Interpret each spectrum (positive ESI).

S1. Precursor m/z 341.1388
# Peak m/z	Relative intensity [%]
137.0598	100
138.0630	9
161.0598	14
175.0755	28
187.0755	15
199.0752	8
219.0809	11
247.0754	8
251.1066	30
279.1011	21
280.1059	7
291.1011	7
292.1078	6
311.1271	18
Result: Composition C20H21O5+; not identified further. Confidence 1.00. RT = 2.7 min.
Possible structures for C20H22O6 [M+H-H2O]+ (probability): 0.09 Dehydrodiconiferyl alcohol, COc1cc(C2Oc3c(OC)cc(C=CCO)cc3C2CO)ccc1O; 0.03 COc1cc(C2Oc3cc(C=CCO)cc(OC)c3C2CO)ccc1O; 0.88 something else
Peak assignments: 137.0598 C8H9O2+; 161.0598 C10H9O2+; 175.0755 C11H11O2+; 187.0755 C12H11O2+; 199.0752 C13H11O2+; 219.0809 C16H11O+; 247.0754 C17H11O2+; 251.1066 C17H15O2+; 279.1011 C18H15O3+; 291.1011 C19H15O3+; 311.1271 C19H19O4+

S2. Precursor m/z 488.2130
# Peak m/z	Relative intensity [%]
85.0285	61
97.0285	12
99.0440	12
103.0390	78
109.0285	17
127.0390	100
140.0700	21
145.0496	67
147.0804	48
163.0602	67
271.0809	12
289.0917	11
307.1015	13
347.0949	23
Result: Composition C22H34NO11+; not identified further. Likely class: Saccharolipids. Confidence 1.00. RT = 2.7 min.
Peak assignments: 85.0285 C4H5O2+; 97.0285 C5H5O2+; 99.0440 C5H7O2+; 103.0390 C4H7O3+; 109.0285 C6H5O2+; 127.0390 C6H7O3+; 145.0496 C6H9O4+; 147.0804 C10H11O+; 163.0602 C6H11O5+; 271.0809 C12H15O7+; 289.0917 C12H17O8+; 307.1015 C12H19O9+

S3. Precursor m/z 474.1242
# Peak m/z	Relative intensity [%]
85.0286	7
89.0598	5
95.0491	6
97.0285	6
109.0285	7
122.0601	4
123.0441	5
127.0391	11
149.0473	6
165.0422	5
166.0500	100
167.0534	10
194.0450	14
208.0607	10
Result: Ion C19H24NO13+, likely [M+H]+ of C19H23NO13; structure open. Likely class: Organooxygen compounds. Confidence 0.97. RT = 2.7 min.
Possible structures for C19H23NO13 [M+H]+ (probability): 0.15 COc1ccc2c(c1)OC(OC1OC(COC(=O)CC(=O)O)C(O)C(O)C1O)C(=O)N2OC (in silico); 0.85 something else
Peak assignments: 85.0286 C4H5O2+; 89.0598 C4H9O2+; 95.0491 C6H7O+; 97.0285 C5H5O2+; 109.0285 C6H5O2+; 122.0601 C7H8NO+; 123.0441 C7H7O2+; 127.0391 C6H7O3+; 166.0500 C8H8NO3+; 194.0450 C9H8NO4+; 208.0607 C10H10NO4+

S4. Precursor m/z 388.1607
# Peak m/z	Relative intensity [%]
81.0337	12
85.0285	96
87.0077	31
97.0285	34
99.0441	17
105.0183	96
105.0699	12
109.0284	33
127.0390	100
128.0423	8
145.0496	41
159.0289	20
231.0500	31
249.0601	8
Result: Ion C17H26NO9+, likely [M+NH4]+ of C17H22O9; structure open. Likely class: Organooxygen compounds. Confidence 0.99. RT = 2.7 min.
Possible structures for C17H22O9 [M+NH4]+ (probability): 0.15 O=C(O)CC(=O)OCC1OC(OCCc2ccccc2)C(O)C(O)C1O (in silico); 0.85 something else
Peak assignments: 81.0337 C5H5O+; 85.0285 C4H5O2+; 87.0077 C3H3O3+; 97.0285 C5H5O2+; 99.0441 C5H7O2+; 105.0183 C3H5O4+; 105.0699 C8H9+; 109.0284 C6H5O2+; 127.0390 C6H7O3+; 145.0496 C6H9O4+; 159.0289 C6H7O5+; 231.0500 C9H11O7+; 249.0601 C9H13O8+

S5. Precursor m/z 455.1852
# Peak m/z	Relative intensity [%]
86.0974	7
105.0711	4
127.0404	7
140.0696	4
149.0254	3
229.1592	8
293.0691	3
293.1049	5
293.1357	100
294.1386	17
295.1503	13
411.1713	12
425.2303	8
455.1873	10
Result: Not annotated. RT = 2.7 min

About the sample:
Species: Zea mays with Bacillus subtilis
MS platform: Q-Exactive
Preparation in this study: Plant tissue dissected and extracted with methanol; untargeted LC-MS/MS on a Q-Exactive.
Material: corn plant tissue
Treatment: Bacillus subtilis inoculation
Extract: methanol
Data set: Corn-Bacillus Interaction V
